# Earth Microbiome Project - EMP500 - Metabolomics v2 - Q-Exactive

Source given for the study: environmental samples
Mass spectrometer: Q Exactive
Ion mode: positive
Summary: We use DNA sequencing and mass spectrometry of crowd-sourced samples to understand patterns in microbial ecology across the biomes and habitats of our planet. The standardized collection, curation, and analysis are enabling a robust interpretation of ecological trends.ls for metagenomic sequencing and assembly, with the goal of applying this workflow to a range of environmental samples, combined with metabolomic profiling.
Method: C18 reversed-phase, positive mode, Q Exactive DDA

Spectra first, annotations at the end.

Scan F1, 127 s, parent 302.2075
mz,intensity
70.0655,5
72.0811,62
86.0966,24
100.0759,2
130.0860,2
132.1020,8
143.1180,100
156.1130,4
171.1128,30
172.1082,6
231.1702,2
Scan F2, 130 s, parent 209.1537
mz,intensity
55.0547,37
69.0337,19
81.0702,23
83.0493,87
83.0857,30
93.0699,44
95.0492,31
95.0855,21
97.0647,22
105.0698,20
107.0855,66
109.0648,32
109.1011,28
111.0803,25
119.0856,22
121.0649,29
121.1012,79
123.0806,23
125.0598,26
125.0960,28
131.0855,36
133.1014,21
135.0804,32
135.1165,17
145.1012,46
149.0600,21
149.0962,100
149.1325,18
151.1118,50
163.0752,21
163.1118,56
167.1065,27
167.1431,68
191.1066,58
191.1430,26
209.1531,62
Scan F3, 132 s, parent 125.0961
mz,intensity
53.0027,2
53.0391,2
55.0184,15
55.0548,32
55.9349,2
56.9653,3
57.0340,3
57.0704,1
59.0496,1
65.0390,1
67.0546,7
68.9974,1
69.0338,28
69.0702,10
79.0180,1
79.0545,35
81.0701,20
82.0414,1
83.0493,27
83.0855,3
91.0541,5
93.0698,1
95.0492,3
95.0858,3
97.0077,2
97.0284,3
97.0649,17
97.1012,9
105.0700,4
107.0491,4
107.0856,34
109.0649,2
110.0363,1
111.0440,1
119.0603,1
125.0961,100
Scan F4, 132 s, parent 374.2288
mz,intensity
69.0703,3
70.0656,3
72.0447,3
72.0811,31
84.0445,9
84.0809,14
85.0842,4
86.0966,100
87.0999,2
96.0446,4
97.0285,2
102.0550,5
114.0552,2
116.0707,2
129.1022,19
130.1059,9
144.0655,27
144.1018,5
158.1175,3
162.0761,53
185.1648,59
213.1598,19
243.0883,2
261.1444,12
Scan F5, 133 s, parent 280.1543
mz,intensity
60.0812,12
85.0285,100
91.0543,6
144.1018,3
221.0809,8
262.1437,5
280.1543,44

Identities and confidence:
F1 (302.2075): Ion C14H28N3O4+, likely [M+H]+ of C14H27N3O4; structure open.
Annotated peaks: 70.0655 = C4H8N+; 72.0811 = C4H10N+; 86.0966 = C5H12N+; 132.1020 = C6H14NO2+ (C8H14N2O2 lost); 143.1180 = C7H15N2O+ (C7H13NO3 lost); 171.1128 = C8H15N2O2+ (C6H13NO2 lost); 172.1082 = C7H14N3O2+ (C7H14O2 lost)
Ranked candidates for C14H27N3O4 [M+H]+: 18% Ala-Val-Ile, CCC(C)C(NC(=O)C(NC(=O)C(C)N)C(C)C)C(=O)O; 12% Ala-Val-Leu, CC(C)CC(NC(=O)C(NC(=O)C(C)N)C(C)C)C(=O)O; 70% something else
F2 (209.1537): Ion C13H21O2+, likely [M+H]+ of C13H20O2; structure open. Confidence 0.85.
Annotated peaks: 55.0547 = C4H7+ (C9H14O2 lost); 69.0337 = C4H5O+ (C9H16O lost); 81.0702 = C6H9+ (C7H12O2 lost); 83.0493 = C5H7O+ (C8H14O lost); 83.0857 = C6H11+ (C7H10O2 lost); 93.0699 = C7H9+ (C6H12O2 lost); 95.0492 = C6H7O+ (C7H14O lost); 95.0855 = C7H11+ (C6H10O2 lost); 97.0647 = C6H9O+ (C7H12O lost); 105.0698 = C8H9+ (C5H12O2 lost); 107.0855 = C8H11+ (C5H10O2 lost); 109.0648 = C7H9O+ (C6H12O lost); 109.1011 = C8H13+ (C5H8O2 lost); 111.0803 = C7H11O+ (C6H10O lost); 119.0856 = C9H11+ (C4H10O2 lost); 121.0649 = C8H9O+ (C5H12O lost); 123.0806 = C8H11O+ (C5H10O lost); 125.0598 = C7H9O2+ (C6H12 lost); 125.0960 = C8H13O+ (C5H8O lost); 131.0855 = C10H11+ (C3H10O2 lost); 135.0804 = C9H11O+ (C4H10O lost); 145.1012 = C11H13+ (C2H8O2 lost); 149.0962 = C10H13O+ (C3H8O lost); 149.1325 = C11H17+ (C2H4O2 lost); 151.1118 = C10H15O+ (C3H6O lost); 163.1118 = C11H15O+ (C2H6O lost); 167.1065 = C10H15O2+ (C3H6 lost); 167.1431 = C11H19O+ (C2H2O lost); 191.1430 = C13H19O+ (H2O lost); 209.1531 = precursor
Ranked candidates for C13H20O2 [M+H]+: 18% CC(=O)C=CC12OC1(C)CCCC2(C)C; 4% CC1=CC(=O)CC(C)(C)C1C=CC(C)O; 78% something else
F3 (125.0961): The ion is C8H13O+. Confidence 0.99. May be an in-source fragment of F2.
Annotated peaks: 53.0027 = C3HO+ (C5H12 lost); 53.0391 = C4H5+ (C4H8O lost); 55.0184 = C3H3O+ (C5H10 lost); 55.0548 = C4H7+ (C4H6O lost); 57.0340 = C3H5O+ (C5H8 lost); 67.0546 = C5H7+ (C3H6O lost); 69.0338 = C4H5O+ (C4H8 lost); 69.0702 = C5H9+ (C3H4O lost); 79.0545 = C6H7+ (C2H6O lost); 81.0701 = C6H9+ (C2H4O lost); 83.0493 = C5H7O+ (C3H6 lost); 83.0855 = C6H11+ (C2H2O lost); 91.0541 = C7H7+ (CH6O lost); 95.0492 = C6H7O+ (C2H6 lost); 95.0858 = C7H11+ (CH2O lost); 97.0649 = C6H9O+ (C2H4 lost); 97.1012 = C7H13+ (CO lost); 107.0856 = C8H11+ (H2O lost); 109.0649 = C7H9O+ (CH4 lost); 125.0961 = precursor
F4 (374.2288): Ion C17H32N3O6+, likely [M+H]+ of C17H31N3O6; structure open.
Annotated peaks: 72.0811 = C4H10N+; 84.0445 = C4H6NO+; 84.0809 = C5H10N+; 86.0966 = C5H12N+; 102.0550 = C4H8NO2+; 129.1022 = C6H13N2O+; 144.0655 = C6H10NO3+; 144.1018 = C7H14NO2+; 162.0761 = C6H12NO4+; 185.1648 = C10H21N2O+ (C7H11NO5 lost); 213.1598 = C11H21N2O2+ (C6H11NO4 lost); 261.1444 = C11H21N2O5+ (C6H11NO lost)
F5 (280.1543): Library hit: Phenylacetyl-carnitine; C15H22NO4; [M]+; C[N+](C)(C)CC(CC(=O)O)OC(=O)Cc1ccccc1. Isomers are not excluded.
Annotated peaks: 60.0812 = C3H10N+ protonated trimethylamine; 85.0285 = C4H5O2+ acylcarnitine marker; 91.0543 = C7H7+ benzyl/tropylium; 144.1018 = C7H14NO2+ (C8H8O2 lost); 221.0809 = C12H13O4+ (*CC(CC(=O)O)OC(=O)Cc1ccccc1); 280.1543 = precursor
